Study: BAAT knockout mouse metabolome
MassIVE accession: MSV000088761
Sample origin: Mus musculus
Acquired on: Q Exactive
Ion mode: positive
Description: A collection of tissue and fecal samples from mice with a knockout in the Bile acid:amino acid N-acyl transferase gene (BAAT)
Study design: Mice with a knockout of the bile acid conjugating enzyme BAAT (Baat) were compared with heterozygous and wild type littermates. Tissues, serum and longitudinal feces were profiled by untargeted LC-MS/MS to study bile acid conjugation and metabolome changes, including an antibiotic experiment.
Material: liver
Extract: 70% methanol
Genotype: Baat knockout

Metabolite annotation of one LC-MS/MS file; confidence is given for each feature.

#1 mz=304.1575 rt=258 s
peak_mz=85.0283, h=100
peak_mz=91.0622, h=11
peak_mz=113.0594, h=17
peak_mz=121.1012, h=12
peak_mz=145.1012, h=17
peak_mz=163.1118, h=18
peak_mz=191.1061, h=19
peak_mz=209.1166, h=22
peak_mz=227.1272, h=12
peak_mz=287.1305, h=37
Best ion formula, uncertain: C14H26NO4S+.
Assigned peaks: 85.0283 = C4H5O2+ | 113.0594 = C6H9O2+ | 121.1012 = C9H13+ | 145.1012 = C11H13+ | 163.1118 = C11H15O+ | 191.1061 = C12H15O2+ | 209.1166 = C12H17O3+ (loss of C2H9NOS) | 227.1272 = C12H19O4+ (loss of C2H7NS) | 287.1305 = C14H23O4S+ (loss of NH3)

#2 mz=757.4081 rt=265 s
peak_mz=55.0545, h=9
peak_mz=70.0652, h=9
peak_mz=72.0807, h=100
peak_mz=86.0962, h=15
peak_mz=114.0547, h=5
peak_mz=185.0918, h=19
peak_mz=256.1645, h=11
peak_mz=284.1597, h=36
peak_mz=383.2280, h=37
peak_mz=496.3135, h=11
Likely formula C33H56N8O12 ([M+H]+, ion C33H57N8O12+). Class: Carboxylic acids and derivatives.
Assigned peaks: 55.0545 = C4H7+ | 70.0652 = C4H8N+ | 72.0807 = C4H10N+ | 86.0962 = C5H12N+ | 114.0547 = C5H8NO2+ | 185.0918 = C8H13N2O3+ | 256.1645 = C12H22N3O3+ | 284.1597 = C13H22N3O4+

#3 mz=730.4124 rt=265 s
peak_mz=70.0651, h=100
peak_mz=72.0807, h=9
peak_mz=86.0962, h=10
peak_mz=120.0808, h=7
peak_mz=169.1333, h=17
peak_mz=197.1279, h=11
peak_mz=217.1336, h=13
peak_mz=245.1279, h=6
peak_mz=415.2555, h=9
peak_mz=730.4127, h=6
Likely formula C36H55N7O9 ([M+H]+, ion C36H56N7O9+). Class: Polypeptides.
Assigned peaks: 70.0651 = C4H8N+ | 72.0807 = C4H10N+ | 86.0962 = C5H12N+ | 120.0808 = C8H10N+ | 169.1333 = C9H17N2O+ | 197.1279 = C10H17N2O2+ | 217.1336 = C13H17N2O+ | 245.1279 = C14H17N2O2+ | 415.2555 = C19H35N4O6+ | 730.4127 = C36H56N7O9+ (precursor)

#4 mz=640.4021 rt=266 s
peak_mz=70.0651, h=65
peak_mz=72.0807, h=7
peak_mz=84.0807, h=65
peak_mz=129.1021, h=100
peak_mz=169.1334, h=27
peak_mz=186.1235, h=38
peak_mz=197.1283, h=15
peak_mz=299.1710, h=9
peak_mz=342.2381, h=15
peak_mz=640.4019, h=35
Likely formula C30H53N7O8 ([M+H]+, ion C30H54N7O8+). Class: Polypeptides.
Assigned peaks: 70.0651 = C4H8N+ | 72.0807 = C4H10N+ | 84.0807 = C5H10N+ | 129.1021 = C6H13N2O+ | 169.1334 = C9H17N2O+ | 186.1235 = C8H16N3O2+ | 197.1283 = C10H17N2O2+ | 299.1710 = C13H23N4O4+ | 342.2381 = C17H32N3O4+ | 640.4019 = C30H54N7O8+ (precursor)

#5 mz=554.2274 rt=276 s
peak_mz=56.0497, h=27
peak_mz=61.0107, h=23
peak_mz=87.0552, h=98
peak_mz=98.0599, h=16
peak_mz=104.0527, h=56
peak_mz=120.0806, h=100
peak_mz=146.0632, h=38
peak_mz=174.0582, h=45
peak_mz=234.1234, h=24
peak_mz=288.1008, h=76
Likely formula C24H35N5O8S ([M+H]+, ion C24H36N5O8S+).
Assigned peaks: 56.0497 = C3H6N+ | 61.0107 = C2H5S+ | 87.0552 = C3H7N2O+ | 98.0599 = C5H8NO+ | 104.0527 = C4H10NS+ | 120.0806 = C8H10N+ | 146.0632 = C6H12NOS+ | 174.0582 = C7H12NO2S+ | 234.1234 = C12H16N3O2+

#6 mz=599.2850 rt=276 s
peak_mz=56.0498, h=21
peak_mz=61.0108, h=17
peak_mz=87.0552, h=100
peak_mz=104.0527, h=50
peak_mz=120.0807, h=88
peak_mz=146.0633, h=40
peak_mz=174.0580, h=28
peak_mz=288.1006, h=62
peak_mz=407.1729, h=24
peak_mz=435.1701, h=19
Likely formula C26H39N5O8S ([M+NH4]+, ion C26H43N6O8S+).
Assigned peaks: 56.0498 = C3H6N+ | 61.0108 = C2H5S+ | 87.0552 = C3H7N2O+ | 104.0527 = C4H10NS+ | 120.0807 = C8H10N+ | 146.0633 = C6H12NOS+ | 174.0580 = C7H12NO2S+ | 435.1701 = C20H27N4O5S+

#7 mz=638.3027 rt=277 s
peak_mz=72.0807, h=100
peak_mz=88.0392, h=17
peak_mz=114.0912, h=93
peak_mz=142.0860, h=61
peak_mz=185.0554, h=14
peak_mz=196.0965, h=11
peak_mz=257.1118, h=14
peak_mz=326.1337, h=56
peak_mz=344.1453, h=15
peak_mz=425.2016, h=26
Likely formula C29H43N5O11 ([M+H]+, ion C29H44N5O11+). Class: Carboxylic acids and derivatives.
Assigned peaks: 72.0807 = C4H10N+ | 88.0392 = C3H6NO2+ | 114.0912 = C6H12NO+ | 142.0860 = C7H12NO2+ | 185.0554 = C7H9N2O4+ | 196.0965 = C10H14NO3+ | 257.1118 = C9H15N5O4+• | 326.1337 = C14H20N3O6+ | 344.1453 = C14H22N3O7+
Structure candidates for C29H43N5O11 [M+H]+, most likely first: COC(=O)C(Cc1ccc(O)cc1)NC(=O)C(NC(=O)C(CO)NC(=O)C(CC(=O)O)NC(=O)C(NC(C)=O)C(C)C)C(C)C (in silico), p=22% | other, p=78%

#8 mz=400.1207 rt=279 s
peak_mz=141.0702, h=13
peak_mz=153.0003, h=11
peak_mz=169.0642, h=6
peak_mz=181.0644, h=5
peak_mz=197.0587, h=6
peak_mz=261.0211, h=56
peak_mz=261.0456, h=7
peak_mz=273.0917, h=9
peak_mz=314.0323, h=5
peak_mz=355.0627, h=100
Best ion formula, uncertain: C21H22NO5S+.
Assigned peaks: 141.0702 = C11H9+ | 153.0003 = C7H5O2S+ | 169.0642 = C12H9O+ | 181.0644 = C13H9O+ | 197.0587 = C13H9O2+ | 261.0211 = C13H9O4S+ | 273.0917 = C19H13O2+ | 355.0627 = C19H15O5S+ (loss of C2H7N)

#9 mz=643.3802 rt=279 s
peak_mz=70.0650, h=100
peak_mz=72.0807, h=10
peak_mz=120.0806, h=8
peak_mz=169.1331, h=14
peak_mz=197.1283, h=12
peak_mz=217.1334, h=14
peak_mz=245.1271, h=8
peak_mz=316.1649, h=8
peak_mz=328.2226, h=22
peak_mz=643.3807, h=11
Likely formula C33H50N6O7 ([M+H]+, ion C33H51N6O7+). Class: Polypeptides.
Assigned peaks: 70.0650 = C4H8N+ | 72.0807 = C4H10N+ | 120.0806 = C8H10N+ | 169.1331 = C9H17N2O+ | 197.1283 = C10H17N2O2+ | 217.1334 = C13H17N2O+ | 316.1649 = C17H22N3O3+ | 328.2226 = C16H30N3O4+ | 643.3807 = C33H51N6O7+ (precursor)

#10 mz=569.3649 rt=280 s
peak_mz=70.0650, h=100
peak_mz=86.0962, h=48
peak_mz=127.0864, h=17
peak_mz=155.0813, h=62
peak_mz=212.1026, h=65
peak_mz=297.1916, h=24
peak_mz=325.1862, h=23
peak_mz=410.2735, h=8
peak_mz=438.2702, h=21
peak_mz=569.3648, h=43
Likely formula C27H48N6O7 ([M+H]+, ion C27H49N6O7+). Class: Polypeptides.
Assigned peaks: 70.0650 = C4H8N+ | 86.0962 = C5H12N+ | 127.0864 = C6H11N2O+ | 155.0813 = C7H11N2O2+ | 212.1026 = C9H14N3O3+ | 325.1862 = C15H25N4O4+ | 438.2702 = C21H36N5O5+ | 569.3648 = C27H49N6O7+ (precursor)

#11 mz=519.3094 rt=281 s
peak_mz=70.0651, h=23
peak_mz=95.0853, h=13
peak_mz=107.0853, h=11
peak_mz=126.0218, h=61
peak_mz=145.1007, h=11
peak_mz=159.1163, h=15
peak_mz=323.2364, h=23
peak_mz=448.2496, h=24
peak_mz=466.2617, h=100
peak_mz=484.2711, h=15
Level 3: related to the [M+NH4]+ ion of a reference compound, CC(CCC(=O)O)C1CCC2C3C(O)CC4CC(NCCS(=O)(=O)O)CCC4(C)C3CC(O)C12C, with -CH2 (-14.0157 Da). Ion C25H47N2O7S+, neutral C25H43NO7S. The scaffold is a hypothesis.
Assigned peaks: 95.0853 = C7H11+ | 107.0853 = C8H11+ | 126.0218 = C2H8NO3S+ | 145.1007 = C11H13+ | 159.1163 = C12H15+ | 448.2496 = C25H38NO4S+ (loss of H9NO3) | 466.2617 = C25H40NO5S+ (loss of 2 H2O + NH3) | 484.2711 = C25H42NO6S+ (loss of H2O + NH3)

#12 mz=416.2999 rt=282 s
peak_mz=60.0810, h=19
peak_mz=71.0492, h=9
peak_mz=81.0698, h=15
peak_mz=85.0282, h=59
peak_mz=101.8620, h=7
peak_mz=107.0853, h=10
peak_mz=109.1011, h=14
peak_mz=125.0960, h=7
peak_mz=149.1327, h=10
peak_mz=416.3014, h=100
Lipid: CAR 15:1;O2 (C22H41NO6, [M+H]+).
Assigned peaks: 60.0810 = C3H10N+ | 71.0492 = C4H7O+ | 81.0698 = C6H9+ | 85.0282 = C4H5O2+ | 107.0853 = C8H11+ | 109.1011 = C8H13+ | 125.0960 = C8H13O+ | 149.1327 = C11H17+ | 416.3014 = C22H42NO6+ (precursor)

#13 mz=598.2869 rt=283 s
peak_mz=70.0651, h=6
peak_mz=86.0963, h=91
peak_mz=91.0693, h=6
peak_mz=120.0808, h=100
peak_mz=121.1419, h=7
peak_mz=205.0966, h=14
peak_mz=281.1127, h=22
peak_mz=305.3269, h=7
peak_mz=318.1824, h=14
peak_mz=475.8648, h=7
Likely formula C30H39N5O8 ([M+H]+, ion C30H40N5O8+). Class: Polypeptides.
Assigned peaks: 70.0651 = C4H8N+ | 86.0963 = C5H12N+ | 120.0808 = C8H10N+ | 205.0966 = C11H13N2O2+ | 281.1127 = C13H17N2O5+
Structure candidates for C30H39N5O8 [M+H]+, most likely first: CC(C)CC(NC(=O)CNC(=O)C(N)Cc1ccccc1)C(=O)NC(Cc1ccccc1)C(=O)NC(CC(=O)O)C(=O)O (in silico), p=17% | other, p=83%

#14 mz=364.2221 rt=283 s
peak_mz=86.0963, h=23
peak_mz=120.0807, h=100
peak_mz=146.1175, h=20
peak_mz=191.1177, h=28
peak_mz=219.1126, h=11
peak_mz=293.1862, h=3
Likely formula C19H29N3O4 ([M+H]+, ion C19H30N3O4+). Class: Polypeptides.
Assigned peaks: 86.0963 = C5H12N+ | 120.0807 = C8H10N+ | 146.1175 = C7H16NO2+ | 191.1177 = C11H15N2O+ | 219.1126 = C12H15N2O2+
Structure candidates for C19H29N3O4 [M+H]+, most likely first: COC(=O)C(CC(C)C)NC(=O)C(Cc1ccccc1)NC(=O)C(C)N (in silico), p=14% | other, p=86%

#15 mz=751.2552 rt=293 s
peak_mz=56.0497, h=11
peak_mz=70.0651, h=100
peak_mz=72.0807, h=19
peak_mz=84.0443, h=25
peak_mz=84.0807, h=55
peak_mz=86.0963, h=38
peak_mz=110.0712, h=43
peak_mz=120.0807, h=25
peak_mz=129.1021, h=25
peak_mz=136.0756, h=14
Level 4: C22H47N4O24+.
Assigned peaks: 56.0497 = C3H6N+ | 70.0651 = C4H8N+ | 72.0807 = C4H10N+ | 84.0443 = C4H6NO+ | 84.0807 = C5H10N+ | 86.0963 = C5H12N+ | 110.0712 = C5H8N3+ | 120.0807 = C8H10N+ | 129.1021 = C6H13N2O+ | 136.0756 = C8H10NO+

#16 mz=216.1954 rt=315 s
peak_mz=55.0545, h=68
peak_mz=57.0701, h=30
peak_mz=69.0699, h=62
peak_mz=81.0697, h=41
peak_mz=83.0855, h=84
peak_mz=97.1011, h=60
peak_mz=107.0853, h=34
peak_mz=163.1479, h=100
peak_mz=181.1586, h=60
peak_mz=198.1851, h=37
Composition C12H26NO2+; not identified further. Class: Fatty Acyls.
Assigned peaks: 55.0545 = C4H7+ | 57.0701 = C4H9+ | 69.0699 = C5H9+ | 81.0697 = C6H9+ | 83.0855 = C6H11+ | 97.1011 = C7H13+ | 107.0853 = C8H11+ | 163.1479 = C12H19+ (loss of 2 H2O + NH3) | 181.1586 = C12H21O+ (loss of H2O + NH3) | 198.1851 = C12H24NO+ (loss of H2O)

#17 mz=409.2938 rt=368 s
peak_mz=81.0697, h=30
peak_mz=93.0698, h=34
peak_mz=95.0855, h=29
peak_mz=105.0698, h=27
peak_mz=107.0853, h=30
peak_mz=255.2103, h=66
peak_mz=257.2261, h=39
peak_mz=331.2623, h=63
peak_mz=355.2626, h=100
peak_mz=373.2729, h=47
Likely formula C24H40O5 ([M+H]+, ion C24H41O5+). Class: Steroids and steroid derivatives.
Assigned peaks: 81.0697 = C6H9+ | 93.0698 = C7H9+ | 95.0855 = C7H11+ | 105.0698 = C8H9+ | 107.0853 = C8H11+ | 257.2261 = C19H29+ | 331.2623 = C22H35O2+ (loss of C2H6O3) | 355.2626 = C24H35O2+ (loss of 3 H2O) | 373.2729 = C24H37O3+ (loss of 2 H2O)

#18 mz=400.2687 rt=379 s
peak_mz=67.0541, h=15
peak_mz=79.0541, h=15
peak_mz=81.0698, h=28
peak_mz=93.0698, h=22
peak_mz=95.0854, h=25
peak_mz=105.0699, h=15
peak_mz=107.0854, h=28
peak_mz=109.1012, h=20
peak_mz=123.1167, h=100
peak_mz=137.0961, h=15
Likely formula C21H34O6 ([M+NH4]+, ion C21H38NO6+).
Assigned peaks: 67.0541 = C5H7+ | 79.0541 = C6H7+ | 81.0698 = C6H9+ | 93.0698 = C7H9+ | 95.0854 = C7H11+ | 105.0699 = C8H9+ | 107.0854 = C8H11+ | 109.1012 = C8H13+ | 123.1167 = C9H15+ | 137.0961 = C9H13O+

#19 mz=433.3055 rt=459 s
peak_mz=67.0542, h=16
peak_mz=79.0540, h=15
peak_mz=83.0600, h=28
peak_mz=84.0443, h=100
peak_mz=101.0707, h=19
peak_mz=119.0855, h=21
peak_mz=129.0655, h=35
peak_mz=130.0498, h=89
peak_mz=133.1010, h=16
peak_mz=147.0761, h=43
Likely formula C25H40N2O4 ([M+H]+, ion C25H41N2O4+). Class: Carboxylic acids and derivatives.
Assigned peaks: 67.0542 = C5H7+ | 79.0540 = C6H7+ | 83.0600 = C4H7N2+ | 84.0443 = C4H6NO+ | 101.0707 = C4H9N2O+ | 119.0855 = C9H11+ | 129.0655 = C5H9N2O2+ | 130.0498 = C5H8NO3+ | 133.1010 = C10H13+ | 147.0761 = C5H11N2O3+

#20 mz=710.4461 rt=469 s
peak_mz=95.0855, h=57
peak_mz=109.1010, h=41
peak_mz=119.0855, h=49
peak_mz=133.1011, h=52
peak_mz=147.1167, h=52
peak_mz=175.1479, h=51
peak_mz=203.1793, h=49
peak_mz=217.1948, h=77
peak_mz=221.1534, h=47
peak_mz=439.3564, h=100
Likely formula C38H60O11 ([M+NH4]+, ion C38H64NO11+).
Assigned peaks: 95.0855 = C7H11+ | 109.1010 = C8H13+ | 119.0855 = C9H11+ | 133.1011 = C10H13+ | 147.1167 = C11H15+ | 175.1479 = C13H19+ | 203.1793 = C15H23+ | 217.1948 = C16H25+ | 221.1534 = C14H21O2+ | 439.3564 = C30H47O2+

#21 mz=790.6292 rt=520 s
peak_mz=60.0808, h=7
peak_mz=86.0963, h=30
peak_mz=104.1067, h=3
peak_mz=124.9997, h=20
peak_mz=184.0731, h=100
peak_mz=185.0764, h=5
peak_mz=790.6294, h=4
Level 3: PC 36:0 | C44H88NO8P | [M+H]+. Sum composition; the individual chains are not resolved.
Assigned peaks: 60.0808 = C3H10N+ | 86.0963 = C5H12N+ | 124.9997 = C2H6O4P+ | 184.0731 = C5H15NO4P+ | 790.6294 = C44H89NO8P+ (precursor)

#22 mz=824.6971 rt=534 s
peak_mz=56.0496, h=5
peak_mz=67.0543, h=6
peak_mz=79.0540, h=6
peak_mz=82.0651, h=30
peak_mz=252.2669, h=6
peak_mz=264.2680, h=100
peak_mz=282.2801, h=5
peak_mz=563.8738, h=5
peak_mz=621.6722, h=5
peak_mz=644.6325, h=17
hexosylceramide; HexCer 18:1;O2/25:1; C49H93NO8; [M+H]+. Double-bond positions are not determined.
Assigned peaks: 56.0496 = C3H6N+ | 67.0543 = C5H7+ | 79.0540 = C6H7+ | 82.0651 = C5H8N+ | 264.2680 = C18H34N+ | 644.6325 = C43H82NO2+

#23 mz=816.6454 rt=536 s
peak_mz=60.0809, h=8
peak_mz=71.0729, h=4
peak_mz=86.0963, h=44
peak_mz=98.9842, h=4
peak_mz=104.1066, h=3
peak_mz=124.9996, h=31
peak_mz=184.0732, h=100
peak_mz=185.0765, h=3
PC 38:1, C46H90NO8P, [M+H]+; phosphatidylcholine by its class-specific fragments.
Assigned peaks: 60.0809 = C3H10N+ | 86.0963 = C5H12N+ | 98.9842 = H4O4P+ | 124.9996 = C2H6O4P+ | 184.0732 = C5H15NO4P+

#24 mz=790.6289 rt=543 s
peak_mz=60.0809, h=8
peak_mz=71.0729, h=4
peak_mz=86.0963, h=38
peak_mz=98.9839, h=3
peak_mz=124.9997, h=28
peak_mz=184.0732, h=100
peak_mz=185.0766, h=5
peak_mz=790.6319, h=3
Lipid: PC 36:0 (C44H88NO8P, [M+H]+).
Assigned peaks: 60.0809 = C3H10N+ | 86.0963 = C5H12N+ | 124.9997 = C2H6O4P+ | 184.0732 = C5H15NO4P+ | 790.6319 = C44H89NO8P+ (precursor)

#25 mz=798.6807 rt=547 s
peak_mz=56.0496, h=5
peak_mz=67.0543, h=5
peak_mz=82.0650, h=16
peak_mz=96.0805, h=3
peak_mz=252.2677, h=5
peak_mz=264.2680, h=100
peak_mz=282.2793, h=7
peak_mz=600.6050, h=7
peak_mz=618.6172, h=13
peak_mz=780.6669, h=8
Head-group and chain ions give hexosylceramide: HexCer 18:1;O2/23:0, C47H91NO8, [M+H]+. Double-bond positions are not determined.
Assigned peaks: 56.0496 = C3H6N+ | 67.0543 = C5H7+ | 82.0650 = C5H8N+ | 252.2677 = C17H34N+ | 264.2680 = C18H34N+ | 282.2793 = C18H36NO+ | 600.6050 = C41H78NO+ | 618.6172 = C41H80NO2+

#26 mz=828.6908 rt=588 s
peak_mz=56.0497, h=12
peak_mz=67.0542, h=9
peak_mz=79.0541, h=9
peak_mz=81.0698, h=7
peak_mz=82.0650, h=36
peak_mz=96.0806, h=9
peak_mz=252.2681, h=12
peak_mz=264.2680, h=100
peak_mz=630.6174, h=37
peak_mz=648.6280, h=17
Likely formula C48H93NO9 ([M+H]+, ion C48H94NO9+). Class: Sphingolipids.
Assigned peaks: 56.0497 = C3H6N+ | 67.0542 = C5H7+ | 79.0541 = C6H7+ | 81.0698 = C6H9+ | 82.0650 = C5H8N+ | 96.0806 = C6H10N+ | 252.2681 = C17H34N+ | 264.2680 = C18H34N+ | 630.6174 = C42H80NO2+ | 648.6280 = C42H82NO3+

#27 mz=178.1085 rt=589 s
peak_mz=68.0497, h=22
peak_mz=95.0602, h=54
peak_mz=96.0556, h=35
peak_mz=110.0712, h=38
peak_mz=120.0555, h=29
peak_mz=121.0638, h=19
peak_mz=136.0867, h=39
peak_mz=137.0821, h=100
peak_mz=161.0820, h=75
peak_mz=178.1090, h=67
Composition C8H12N5+; not identified further.
Assigned peaks: 68.0497 = C4H6N+ | 95.0602 = C5H7N2+ (loss of C3H5N3) | 96.0556 = C4H6N3+ (loss of C4H6N2) | 110.0712 = C5H8N3+ (loss of C3H4N2) | 120.0555 = C6H6N3+ (loss of C2H6N2) | 121.0638 = C6H7N3+• | 136.0867 = C7H10N3+ (loss of CH2N2) | 137.0821 = C6H9N4+ (loss of C2H3N) | 161.0820 = C8H9N4+ (loss of NH3) | 178.1090 = C8H12N5+ (precursor)

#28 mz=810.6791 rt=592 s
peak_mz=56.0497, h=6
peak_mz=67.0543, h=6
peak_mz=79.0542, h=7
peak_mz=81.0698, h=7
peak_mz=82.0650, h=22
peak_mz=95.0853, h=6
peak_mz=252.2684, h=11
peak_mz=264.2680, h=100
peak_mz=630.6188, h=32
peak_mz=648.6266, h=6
hexosylceramide; HexCer 18:1;O2/24:1; C48H91NO8; [M+H]+.
Assigned peaks: 56.0497 = C3H6N+ | 67.0543 = C5H7+ | 79.0542 = C6H7+ | 81.0698 = C6H9+ | 82.0650 = C5H8N+ | 95.0853 = C7H11+ | 252.2684 = C17H34N+ | 264.2680 = C18H34N+ | 630.6188 = C42H80NO2+ | 648.6266 = C42H82NO3+
